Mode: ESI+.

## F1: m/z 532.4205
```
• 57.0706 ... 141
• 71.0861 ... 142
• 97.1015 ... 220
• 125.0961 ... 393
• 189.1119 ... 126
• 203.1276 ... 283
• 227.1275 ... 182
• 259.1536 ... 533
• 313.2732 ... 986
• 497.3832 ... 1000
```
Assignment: C29H58NO7+; most likely C29H54O7 as [M+NH4]+. No structure assigned. Elutes at 706 s.
Structure candidates for C29H54O7 [M+NH4]+, most likely first: CCCCCCCCCCCCCCCC(=O)OCC(CO)OC(=O)CCCCCCCC(=O)OC (in silico) 0.05; CCCCCCCCCCCCCCCC(=O)OC(CO)COC(=O)CCCCCCCC(=O)OC (in silico) 0.05; none of these 0.90
Fragment ions: m/z 497.3832 C29H53O6+ (loss of H2O + NH3); m/z 259.1536 C13H23O5+; m/z 227.1275 C12H19O4+; m/z 203.1276 C10H19O4+; m/z 189.1119 C9H17O4+; m/z 125.0961 C8H13O+; m/z 97.1015 C7H13+; m/z 71.0861 C5H11+; m/z 57.0706 C4H9+

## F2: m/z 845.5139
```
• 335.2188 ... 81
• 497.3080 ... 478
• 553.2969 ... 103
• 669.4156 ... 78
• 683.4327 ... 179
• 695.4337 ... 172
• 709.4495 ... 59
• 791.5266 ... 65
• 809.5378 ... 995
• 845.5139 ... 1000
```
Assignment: Not annotated. Elutes at 713 s.

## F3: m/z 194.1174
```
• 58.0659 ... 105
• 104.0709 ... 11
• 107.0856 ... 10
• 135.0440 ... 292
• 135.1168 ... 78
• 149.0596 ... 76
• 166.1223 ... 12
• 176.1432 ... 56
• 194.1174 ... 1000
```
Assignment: The ion is C11H16NO2+. Elutes at 720 s.
Structure candidates for C11H16NO2 [M]+, most likely first: (4-carboxyphenyl)methyl-trimethylazanium, C[N+](C)(C)Cc1ccc(C(=O)O)cc1 0.30; none of these 0.70
Fragment ions: m/z 194.1174 C11H16NO2+ (precursor); m/z 149.0596 C9H9O2+ (loss of C2H7N); m/z 135.1168 C10H15+ (loss of CHNO2); m/z 135.0440 C8H7O2+ (loss of C3H9N); m/z 58.0659 C3H8N+ (loss of C8H8O2)

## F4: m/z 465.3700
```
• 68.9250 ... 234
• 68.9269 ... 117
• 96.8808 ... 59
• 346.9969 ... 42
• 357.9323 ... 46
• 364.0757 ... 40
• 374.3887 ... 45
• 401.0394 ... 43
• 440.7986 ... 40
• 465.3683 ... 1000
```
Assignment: No annotation. Elutes at 726 s.

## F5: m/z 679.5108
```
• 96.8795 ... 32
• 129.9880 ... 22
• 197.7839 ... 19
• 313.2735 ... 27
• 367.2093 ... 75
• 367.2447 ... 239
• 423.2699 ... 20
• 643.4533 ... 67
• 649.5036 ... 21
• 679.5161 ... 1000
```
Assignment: No confident match or formula. Elutes at 750 s.

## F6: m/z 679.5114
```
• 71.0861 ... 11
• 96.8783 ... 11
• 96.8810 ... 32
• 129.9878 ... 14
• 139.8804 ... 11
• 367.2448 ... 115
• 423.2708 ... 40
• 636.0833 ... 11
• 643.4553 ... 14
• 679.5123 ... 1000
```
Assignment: No annotation. Elutes at 756 s.

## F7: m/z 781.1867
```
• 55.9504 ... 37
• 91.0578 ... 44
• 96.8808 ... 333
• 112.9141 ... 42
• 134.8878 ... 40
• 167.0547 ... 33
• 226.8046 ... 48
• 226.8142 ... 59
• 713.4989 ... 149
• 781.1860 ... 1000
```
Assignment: Unassigned. Elutes at 756 s.

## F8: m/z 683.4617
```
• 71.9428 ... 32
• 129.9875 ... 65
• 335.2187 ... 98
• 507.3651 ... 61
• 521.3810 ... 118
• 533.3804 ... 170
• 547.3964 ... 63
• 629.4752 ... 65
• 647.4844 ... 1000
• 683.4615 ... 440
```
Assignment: No confident match or formula. Elutes at 760 s.

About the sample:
Source given for the study: environmental samples
Preparation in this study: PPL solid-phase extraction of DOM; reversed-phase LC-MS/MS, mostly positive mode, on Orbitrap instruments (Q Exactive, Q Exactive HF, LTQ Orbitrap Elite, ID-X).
Extract: PPL solid-phase extraction
Method: laboratory 9
Material: algae extract 45% in marine DOM
Data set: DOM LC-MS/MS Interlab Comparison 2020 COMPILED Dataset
